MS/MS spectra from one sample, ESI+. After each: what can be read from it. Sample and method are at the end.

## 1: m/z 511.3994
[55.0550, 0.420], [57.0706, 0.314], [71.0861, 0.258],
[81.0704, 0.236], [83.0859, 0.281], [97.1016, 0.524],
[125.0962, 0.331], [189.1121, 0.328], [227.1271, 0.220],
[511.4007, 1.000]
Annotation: Ion formula probably C30H55O6+. Class: Glycerolipids. Eluted at 542 s.
Assigned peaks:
  55.0550 C4H7+
  57.0706 C4H9+
  71.0861 C5H11+
  81.0704 C6H9+
  83.0859 C6H11+
  97.1016 C7H13+
  125.0962 C8H13O+
  189.1121 C9H17O4+
  227.1271 C12H19O4+
  511.4007 precursor

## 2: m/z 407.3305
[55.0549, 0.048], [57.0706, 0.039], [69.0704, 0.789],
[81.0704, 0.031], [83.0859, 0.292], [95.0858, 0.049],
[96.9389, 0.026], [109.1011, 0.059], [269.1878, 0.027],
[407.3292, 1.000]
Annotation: Ion formula probably C29H43O+. Eluted at 603 s.
Assigned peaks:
  55.0549 C4H7+
  57.0706 C4H9+
  69.0704 C5H9+
  83.0859 C6H11+
  95.0858 C7H11+
  109.1011 C8H13+
  407.3292 precursor

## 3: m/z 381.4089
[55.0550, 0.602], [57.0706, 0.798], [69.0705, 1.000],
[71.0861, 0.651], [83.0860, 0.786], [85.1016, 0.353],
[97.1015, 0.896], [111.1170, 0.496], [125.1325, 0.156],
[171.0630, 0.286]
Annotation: The ion is C26H53O+. Eluted at 593 s.
Assigned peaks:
  55.0550 C4H7+
  57.0706 C4H9+
  69.0705 C5H9+
  71.0861 C5H11+
  83.0860 C6H11+
  85.1016 C6H13+
  97.1015 C7H13+
  111.1170 C8H15+
  125.1325 C9H17+

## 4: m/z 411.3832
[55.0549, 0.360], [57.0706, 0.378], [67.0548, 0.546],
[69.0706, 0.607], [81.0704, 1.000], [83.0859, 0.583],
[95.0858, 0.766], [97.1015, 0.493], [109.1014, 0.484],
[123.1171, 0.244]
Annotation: The ion is C26H51O3+. Eluted at 566 s.
Assigned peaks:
  55.0549 C4H7+
  57.0706 C4H9+
  67.0548 C5H7+
  69.0706 C5H9+
  81.0704 C6H9+
  83.0859 C6H11+
  95.0858 C7H11+
  97.1015 C7H13+
  109.1014 C8H13+
  123.1171 C9H15+

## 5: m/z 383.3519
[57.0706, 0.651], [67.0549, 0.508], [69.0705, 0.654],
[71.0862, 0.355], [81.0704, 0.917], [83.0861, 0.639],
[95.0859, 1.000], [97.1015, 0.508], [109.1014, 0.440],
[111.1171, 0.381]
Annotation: The ion is C24H47O3+. Eluted at 536 s.
Assigned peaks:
  57.0706 C4H9+
  67.0549 C5H7+
  69.0705 C5H9+
  71.0862 C5H11+
  81.0704 C6H9+
  83.0861 C6H11+
  95.0859 C7H11+
  97.1015 C7H13+
  109.1014 C8H13+
  111.1171 C8H15+

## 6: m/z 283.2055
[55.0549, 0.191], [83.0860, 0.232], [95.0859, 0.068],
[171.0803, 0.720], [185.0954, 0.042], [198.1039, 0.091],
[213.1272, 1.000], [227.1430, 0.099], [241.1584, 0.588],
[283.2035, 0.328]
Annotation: The ion is C20H27O+. Eluted at 577 s.
Assigned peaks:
  55.0549 C4H7+
  83.0860 C6H11+
  95.0859 C7H11+
  171.0803 C12H11O+
  213.1272 C15H17O+ loss of C5H10
  227.1430 C16H19O+ loss of C4H8
  241.1584 C17H21O+ loss of C3H6
  283.2035 precursor

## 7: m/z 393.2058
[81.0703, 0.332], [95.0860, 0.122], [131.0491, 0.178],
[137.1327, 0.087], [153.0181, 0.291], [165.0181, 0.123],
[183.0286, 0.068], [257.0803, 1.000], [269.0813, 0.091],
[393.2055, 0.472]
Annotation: Ion C25H29O4+, likely [M+H]+ of C25H28O4; structure open. Class: Flavonoids. Eluted at 511 s.
Assigned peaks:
  81.0703 C6H9+
  95.0860 C7H11+
  131.0491 C9H7O+
  137.1327 C10H17+
  153.0181 C7H5O4+
  165.0181 C8H5O4+
  257.0803 C15H13O4+
  269.0813 C16H13O4+
  393.2055 precursor
Possible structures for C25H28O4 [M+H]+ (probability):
  CC(C)=CCCC(C)=CCOc1cc(O)c2c(c1)OC(c1ccccc1)CC2=O: 38%
  Linderachalcone, CC1=CC(c2c(O)cc(O)c(C(=O)C=Cc3ccccc3)c2O)C(C(C)C)CC1: 4%
  none of these: 58%

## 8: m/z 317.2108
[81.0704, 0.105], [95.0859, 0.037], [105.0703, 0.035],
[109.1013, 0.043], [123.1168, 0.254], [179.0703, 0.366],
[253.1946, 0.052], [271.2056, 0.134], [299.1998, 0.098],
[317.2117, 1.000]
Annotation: The ion is C20H29O3+. Eluted at 579 s.
Assigned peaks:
  81.0704 C6H9+
  95.0859 C7H11+
  105.0703 C8H9+
  109.1013 C8H13+
  123.1168 C9H15+
  179.0703 C10H11O3+
  253.1946 C19H25+ loss of CH2O2 + H2O
  271.2056 C19H27O+ loss of CH2O2
  299.1998 C20H27O2+ loss of H2O
  317.2117 precursor

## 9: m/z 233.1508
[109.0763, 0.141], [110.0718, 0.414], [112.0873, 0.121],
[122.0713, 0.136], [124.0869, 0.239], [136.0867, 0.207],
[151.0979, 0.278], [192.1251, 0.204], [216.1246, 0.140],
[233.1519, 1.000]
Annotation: The ion is C11H17N6+. This ion alone may not settle the call. Eluted at 694 s.
Assigned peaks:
  109.0763 C6H9N2+
  110.0718 C5H8N3+
  112.0873 C5H10N3+
  122.0713 C6H8N3+
  124.0869 C6H10N3+
  136.0867 C7H10N3+ loss of C4H7N3
  151.0979 C7H11N4+ loss of C4H6N2
  192.1251 C9H14N5+ loss of C2H3N
  216.1246 C11H14N5+ loss of NH3
  233.1519 precursor

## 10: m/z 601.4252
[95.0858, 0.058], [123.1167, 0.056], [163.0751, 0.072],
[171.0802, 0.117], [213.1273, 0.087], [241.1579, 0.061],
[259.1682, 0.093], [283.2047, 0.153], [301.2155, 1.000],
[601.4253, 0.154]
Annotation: The ion is C40H57O4+. Class: Prenol lipids. Eluted at 529 s.
Assigned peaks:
  95.0858 C7H11+
  123.1167 C9H15+
  163.0751 C10H11O2+
  171.0802 C12H11O+
  213.1273 C15H17O+
  241.1579 C17H21O+
  283.2047 C20H27O+
  301.2155 C20H29O2+
  601.4253 precursor

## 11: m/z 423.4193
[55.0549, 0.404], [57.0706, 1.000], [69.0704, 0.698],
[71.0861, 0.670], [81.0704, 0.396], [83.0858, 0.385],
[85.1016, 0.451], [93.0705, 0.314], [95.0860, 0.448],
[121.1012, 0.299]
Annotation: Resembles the [M+H]+ spectrum of FA 22:1 (m/z 339.3258); the precursor differs by +C6H12. Likely C28H54O2, observed as [M+H]+. Suggests C6H12 more (longer chain). The scaffold is a hypothesis. Eluted at 601 s.
Assigned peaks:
  55.0549 C4H7+
  57.0706 C4H9+
  69.0704 C5H9+
  71.0861 C5H11+
  81.0704 C6H9+
  83.0858 C6H11+
  85.1016 C6H13+
  93.0705 C7H9+
  95.0860 C7H11+
  121.1012 C9H13+

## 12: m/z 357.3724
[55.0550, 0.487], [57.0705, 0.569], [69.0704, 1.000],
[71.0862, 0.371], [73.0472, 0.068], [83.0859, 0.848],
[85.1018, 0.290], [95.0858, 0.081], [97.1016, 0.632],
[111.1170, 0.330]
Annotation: Ion C23H49O2+, likely [M+H]+ of C23H48O2; structure open. Eluted at 543 s.
Assigned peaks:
  55.0550 C4H7+
  57.0705 C4H9+
  69.0704 C5H9+
  71.0862 C5H11+
  83.0859 C6H11+
  85.1018 C6H13+
  95.0858 C7H11+
  97.1016 C7H13+
  111.1170 C8H15+
Possible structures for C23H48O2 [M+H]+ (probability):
  tricosane-1,13-diol, CCCCCCCCCCC(O)CCCCCCCCCCCCO: 9%
  tricosane-1,12-diol, CCCCCCCCCCCC(O)CCCCCCCCCCCO: 8%
  tricosane-1,23-diol, OCCCCCCCCCCCCCCCCCCCCCCCO: 4%
  none of these: 79%

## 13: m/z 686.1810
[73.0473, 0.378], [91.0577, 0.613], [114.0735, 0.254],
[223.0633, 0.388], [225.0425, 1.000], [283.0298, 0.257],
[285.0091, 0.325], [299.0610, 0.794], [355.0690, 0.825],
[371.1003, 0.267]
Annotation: No annotation. Eluted at 604 s.

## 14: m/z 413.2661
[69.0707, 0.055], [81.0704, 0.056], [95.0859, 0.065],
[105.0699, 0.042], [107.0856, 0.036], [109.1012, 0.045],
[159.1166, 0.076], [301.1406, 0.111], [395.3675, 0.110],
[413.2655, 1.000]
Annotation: Ion C24H38NaO4+, likely [M+Na]+ of C24H38O4; structure open. Eluted at 549 s.
Assigned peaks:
  69.0707 C5H9+
  81.0704 C6H9+
  95.0859 C7H11+
  105.0699 C8H9+
  107.0856 C8H11+
  109.1012 C8H13+
  159.1166 C12H15+
  301.1406 C16H22NaO4+
  413.2655 precursor
Possible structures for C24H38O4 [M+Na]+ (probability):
  dioctyl benzene-1,4-dicarboxylate, CCCCCCCCOC(=O)c1ccc(C(=O)OCCCCCCCC)cc1: 18%
  Bis(2-ethylhexyl) terephthalate, CCCCC(CC)COC(=O)c1ccc(C(=O)OCC(CC)CCCC)cc1: 10%
  bis(2-ethylhexyl) benzene-1,3-dicarboxylate, CCCCC(CC)COC(=O)c1cccc(C(=O)OCC(CC)CCCC)c1: 6%
  none of these: 66%

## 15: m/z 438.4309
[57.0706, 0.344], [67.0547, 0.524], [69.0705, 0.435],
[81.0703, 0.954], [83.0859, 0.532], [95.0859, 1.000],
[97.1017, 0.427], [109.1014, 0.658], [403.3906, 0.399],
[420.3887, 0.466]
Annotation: The ion is C28H56NO2+. Eluted at 581 s.
Assigned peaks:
  57.0706 C4H9+
  67.0547 C5H7+
  69.0705 C5H9+
  81.0703 C6H9+
  83.0859 C6H11+
  95.0859 C7H11+
  97.1017 C7H13+
  109.1014 C8H13+

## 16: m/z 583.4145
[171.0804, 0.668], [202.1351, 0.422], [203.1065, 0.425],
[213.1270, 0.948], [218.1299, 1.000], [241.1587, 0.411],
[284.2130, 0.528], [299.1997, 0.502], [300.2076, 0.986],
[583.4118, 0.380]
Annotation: The ion is C40H55O3+. Class: Prenol lipids. Eluted at 580 s.
Assigned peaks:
  171.0804 C12H11O+
  202.1351 C14H18O+•
  203.1065 C13H15O2+
  213.1270 C15H17O+
  218.1299 C14H18O2+•
  241.1587 C17H21O+
  284.2130 C20H28O+•
  299.1997 C20H27O2+
  300.2076 C20H28O2+•
  583.4118 precursor

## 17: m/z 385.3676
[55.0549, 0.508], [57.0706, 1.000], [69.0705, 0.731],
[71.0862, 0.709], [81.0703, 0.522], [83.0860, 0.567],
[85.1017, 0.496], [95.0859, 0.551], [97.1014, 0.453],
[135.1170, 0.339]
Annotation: Ion C24H49O3+, likely [M+H]+ of C24H48O3; structure open. Eluted at 534 s.
Assigned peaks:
  55.0549 C4H7+
  57.0706 C4H9+
  69.0705 C5H9+
  71.0862 C5H11+
  81.0703 C6H9+
  83.0860 C6H11+
  85.1017 C6H13+
  95.0859 C7H11+
  97.1014 C7H13+
  135.1170 C10H15+

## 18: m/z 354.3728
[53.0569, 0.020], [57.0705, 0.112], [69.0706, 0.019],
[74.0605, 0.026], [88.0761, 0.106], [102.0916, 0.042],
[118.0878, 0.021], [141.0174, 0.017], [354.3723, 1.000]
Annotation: Ion C23H48NO+, likely [M+H]+ of C23H47NO; structure open. Eluted at 602 s.
Assigned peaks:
  57.0705 C4H9+
  69.0706 C5H9+
  74.0605 C3H8NO+
  88.0761 C4H10NO+
  102.0916 C5H12NO+
  354.3723 precursor
Possible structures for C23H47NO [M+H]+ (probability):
  tricosanamide, CCCCCCCCCCCCCCCCCCCCCCC(N)=O: 49%
  none of these: 51%

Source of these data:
Instrument: Q Exactive Plus
Study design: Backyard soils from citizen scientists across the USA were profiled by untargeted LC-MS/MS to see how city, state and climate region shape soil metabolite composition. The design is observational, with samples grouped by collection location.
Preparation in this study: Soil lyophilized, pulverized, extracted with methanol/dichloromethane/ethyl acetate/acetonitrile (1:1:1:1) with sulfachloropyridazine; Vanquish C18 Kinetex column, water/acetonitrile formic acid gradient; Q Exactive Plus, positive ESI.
State: MO
Setting: city: Blue Springs
Extract: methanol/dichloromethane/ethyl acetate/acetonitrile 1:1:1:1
Material: backyard soil
Method: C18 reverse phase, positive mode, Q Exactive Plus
Project: Universtiy of Oklahoma USA soils 2019
